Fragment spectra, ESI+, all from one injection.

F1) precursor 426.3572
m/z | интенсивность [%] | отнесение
85.0296 | 29 | 
95.0875 | 3 | 
135.1166 | 5 | C10H15+
144.1020 | 9 | C7H14NO2+
247.2436 | 3 | 
265.2466 | 6 | 
269.1693 | 3 | 
297.2070 | 3 | C17H29O4+
311.2253 | 4 | 
324.3273 | 7 | C21H42NO+
343.1978 | 4 | 
367.2839 | 11 | C22H39O4+ loss of C3H9N
368.2898 | 3 | 
426.3577 | 100 | precursor
ID: Level 3: CAR 18:1 | C25H47NO4 | [M+H]+. Observed at 6.8 min.

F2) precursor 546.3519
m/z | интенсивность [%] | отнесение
104.1073 | 17 | C5H14NO+
146.9807 | 16 | C2H5NaO4P+
341.3038 | 15 | C21H41O3+
342.3092 | 5 | 
487.2774 | 100 | C23H45NaO7P+ loss of C3H9N
488.2814 | 27 | 
546.3513 | 10 | precursor
ID: Lipid LPC 18:0 (C26H54NO7P, [M+Na]+), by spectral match. The spectrum gives chain length, not branching or attachment site. (lysophosphatidylcholine). Observed at 7.2 min.

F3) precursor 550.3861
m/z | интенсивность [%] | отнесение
104.1074 | 13 | C5H14NO+
124.9989 | 5 | C2H6O4P+
184.0723 | 100 | C5H15NO4P+
185.0743 | 6 | 
258.1091 | 3 | 
367.3199 | 3 | 
532.3749 | 5 | C28H55NO6P+ loss of H2O
550.3851 | 17 | precursor
ID: LPC 20:1, C28H56NO7P, [M+H]+; lysophosphatidylcholine by its class-specific fragments. Observed at 7.3 min.

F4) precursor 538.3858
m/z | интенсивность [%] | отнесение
104.1071 | 15 | C5H14NO+
124.9990 | 5 | C2H6O4P+
184.0725 | 100 | C5H15NO4P+
185.0751 | 5 | 
355.3195 | 5 | C22H43O3+
520.3757 | 4 | C27H55NO6P+ loss of H2O
538.3854 | 12 | precursor
ID: Level 3: LPC 19:0 | C27H56NO7P | [M+H]+. Observed at 7.5 min.

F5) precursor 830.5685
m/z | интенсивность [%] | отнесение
146.9828 | 22 | 
164.9889 | 4 | 
184.0727 | 100 | 
185.0743 | 6 | 
625.5182 | 7 | 
645.4834 | 7 | 
646.4780 | 5 | 
647.4993 | 36 | 
648.5071 | 14 | 
769.4749 | 4 | 
771.4935 | 31 | C43H73NaO8P+ loss of C3H9N
772.4913 | 11 | C42H72NNaO8P+ loss of C4H10
773.5077 | 4 | 
830.5663 | 26 | precursor
ID: Composition C46H82NNaO8P+; not identified further. Class: Glycerophospholipids. Observed at 7.8 min.

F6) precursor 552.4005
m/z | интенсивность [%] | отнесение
104.1068 | 9 | C5H14NO+
184.0720 | 100 | C5H15NO4P+
185.0742 | 11 | 
369.3282 | 4 | 
476.3264 | 5 | 
478.3273 | 10 | C24H49NO6P+ loss of C4H10O
479.3346 | 4 | 
552.4052 | 10 | precursor
ID: Level 3: LPC 20:0 | C28H58NO7P | [M+H]+. Observed at 7.8 min.

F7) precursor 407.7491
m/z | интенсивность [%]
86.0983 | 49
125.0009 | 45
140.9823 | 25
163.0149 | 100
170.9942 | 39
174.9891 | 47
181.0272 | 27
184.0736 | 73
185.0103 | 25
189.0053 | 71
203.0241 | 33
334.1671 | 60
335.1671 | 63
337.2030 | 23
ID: Unknown. Observed at 8.0 min.

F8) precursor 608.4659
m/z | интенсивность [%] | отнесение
104.1082 | 12 | 
184.0724 | 100 | C5H15NO4P+
185.0753 | 4 | 
258.1127 | 3 | 
425.3932 | 3 | 
590.4539 | 4 | C32H65NO6P+ loss of H2O
608.4616 | 21 | precursor
ID: Level 3: LPC 24:0 | C32H66NO7P | [M+H]+. The spectrum gives chain length, not branching or attachment site. Observed at 8.0 min.

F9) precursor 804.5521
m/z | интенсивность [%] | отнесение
146.9820 | 12 | 
184.0723 | 100 | C5H15NO4P+
185.0743 | 6 | 
502.3289 | 5 | C26H49NO6P+
599.5020 | 5 | C39H67O4+
621.4867 | 13 | 
622.4879 | 6 | 
745.4767 | 10 | C43H70O8P+ loss of C3H9N
746.4821 | 5 | 
804.5532 | 13 | precursor
ID: Lipid PC 38:7 (C46H78NO8P, [M+H]+); chains and positions are not fixed. Observed at 8.2 min.

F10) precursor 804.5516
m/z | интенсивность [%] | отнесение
146.9811 | 90 | C2H5NaO4P+
164.9911 | 6 | C2H7NaO5P+
184.0730 | 60 | 
465.2360 | 9 | 
502.3297 | 5 | C26H49NO6P+
599.5026 | 34 | 
600.5056 | 12 | 
621.4846 | 100 | 
622.4880 | 37 | 
623.4929 | 9 | 
745.4777 | 67 | C41H71NaO8P+ loss of C3H9N
746.4818 | 27 | 
747.4848 | 8 | 
804.5504 | 81 | precursor
ID: Composition C44H80NNaO8P+; not identified further. Class: Glycerophospholipids. Observed at 8.3 min.

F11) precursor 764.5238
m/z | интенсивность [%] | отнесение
184.0725 | 100 | C5H15NO4P+
185.0758 | 36 | 
186.0767 | 21 | 
623.5035 | 14 | C41H67O4+
624.5067 | 6 | 
761.5792 | 5 | 
ID: Composition C43H75NO8P+; not identified further. Class: Glycerophospholipids. Observed at 8.4 min.

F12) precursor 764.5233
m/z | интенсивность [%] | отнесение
124.9990 | 3 | 
184.0723 | 100 | C5H15NO4P+
185.0756 | 27 | 
186.0768 | 20 | 
623.5031 | 17 | C41H67O4+
624.5061 | 9 | 
761.5778 | 6 | 
ID: Composition C43H75NO8P+; not identified further. Class: Glycerophospholipids. Observed at 8.4 min.

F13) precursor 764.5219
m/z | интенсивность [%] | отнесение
184.0724 | 100 | C5H15NO4P+
185.0755 | 29 | 
186.0768 | 21 | 
313.2727 | 4 | C19H37O3+
354.2777 | 4 | 
623.5018 | 49 | C41H67O4+
624.5049 | 23 | 
625.5120 | 6 | 
761.5823 | 5 | 
ID: Composition C43H75NO8P+; not identified further. Class: Glycerophospholipids. Observed at 8.5 min.

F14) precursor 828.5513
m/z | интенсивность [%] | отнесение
146.9811 | 34 | C2H5NaO4P+
164.9915 | 5 | C2H7NaO5P+
184.0722 | 42 | 
478.3310 | 3 | 
513.2362 | 6 | C27H39NaO6P+
623.5013 | 21 | 
624.5062 | 8 | 
645.4858 | 100 | 
646.4901 | 35 | 
647.4934 | 10 | 
769.4769 | 53 | C43H71NaO8P+ loss of C3H9N
770.4805 | 27 | C43H72NaO8P+•
771.4792 | 6 | 
828.5497 | 52 | precursor
ID: Composition C46H80NNaO8P+; not identified further. Class: Glycerophospholipids. Observed at 8.6 min.

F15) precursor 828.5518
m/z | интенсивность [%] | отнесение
146.9813 | 46 | C2H5NaO4P+
164.9913 | 4 | 
184.0732 | 30 | 
513.2367 | 5 | C27H39NaO6P+
623.5035 | 18 | 
624.5054 | 8 | 
643.4677 | 4 | 
645.4855 | 100 | 
646.4886 | 39 | 
647.4930 | 11 | 
769.4781 | 56 | C43H71NaO8P+ loss of C3H9N
770.4810 | 27 | 
771.4847 | 7 | 
828.5513 | 57 | precursor
ID: Composition C46H80NNaO8P+; not identified further. Class: Glycerophospholipids. Observed at 8.9 min.

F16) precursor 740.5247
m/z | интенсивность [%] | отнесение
184.0727 | 100 | C5H15NO4P+
239.2360 | 4 | 
313.2719 | 19 | C19H37O3+
314.2759 | 5 | 
330.2811 | 3 | 
599.5016 | 26 | C39H67O4+
600.5049 | 18 | 
601.5101 | 3 | 
ID: Composition C41H75NO8P+; not identified further. Class: Glycerophospholipids. Observed at 8.9 min.

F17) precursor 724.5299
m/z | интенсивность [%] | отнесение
124.0117 | 7 | 
184.0721 | 37 | C5H15NO4P+
185.0559 | 6 | C5H14O5P+
208.1815 | 7 | 
279.2719 | 6 | 
337.2750 | 100 | 
337.3177 | 6 | 
338.2766 | 23 | 
388.2580 | 7 | C20H39NO4P+
389.2820 | 6 | 
522.4879 | 6 | C33H64NO3+
583.5103 | 27 | C39H67O3+
584.5114 | 13 | 
587.5359 | 10 | C39H71O3+
ID: Composition C41H75NO7P+; not identified further. Class: Glycerophospholipids. Observed at 8.9 min.

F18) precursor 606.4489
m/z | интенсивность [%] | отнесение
86.0999 | 7 | 
104.1068 | 14 | C5H14NO+
107.0868 | 4 | 
184.0722 | 100 | C5H15NO4P+
423.3844 | 4 | 
588.4312 | 5 | 
589.4436 | 5 | 
604.2619 | 4 | 
606.4525 | 23 | precursor
ID: LPC 24:1, C32H64NO7P, [M+H]+; lysophosphatidylcholine by its class-specific fragments. Observed at 8.9 min.

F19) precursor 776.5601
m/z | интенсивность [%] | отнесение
146.9821 | 7 | 
184.0719 | 100 | C5H15NO4P+
185.0763 | 4 | 
307.2985 | 5 | C21H39O+
385.2732 | 37 | C25H37O3+
386.2743 | 11 | 
392.2936 | 10 | 
597.4808 | 3 | 
ID: Composition C45H79NO7P+; not identified further. Class: Glycerophospholipids. Observed at 9.1 min.

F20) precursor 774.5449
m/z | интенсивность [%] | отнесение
91.0544 | 4 | 
131.0859 | 5 | C10H11+
135.1152 | 3 | 
184.0719 | 98 | C5H15NO4P+
185.0758 | 15 | 
292.2988 | 4 | 
294.3128 | 4 | 
385.2725 | 100 | 
386.2769 | 27 | 
390.2784 | 16 | 
391.2780 | 4 | 
392.2909 | 7 | C20H43NO4P+
633.5257 | 7 | C43H69O3+
771.5714 | 4 | 
ID: Composition C45H77NO7P+; not identified further. Class: Glycerophospholipids. Observed at 9.2 min.

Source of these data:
Organism: Mus musculus
MS platform: impact
Sample metadata: health: colorectal cancer; extract: methanol-water (1:1); material: caecum tissue; method: C18 RP-UHPLC, Bruker Maxis Impact, positive ESI
Project: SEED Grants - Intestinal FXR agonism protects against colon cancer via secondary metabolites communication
Tags: SEED Grants, Mouse, GNPS, Metabolomics
Accession: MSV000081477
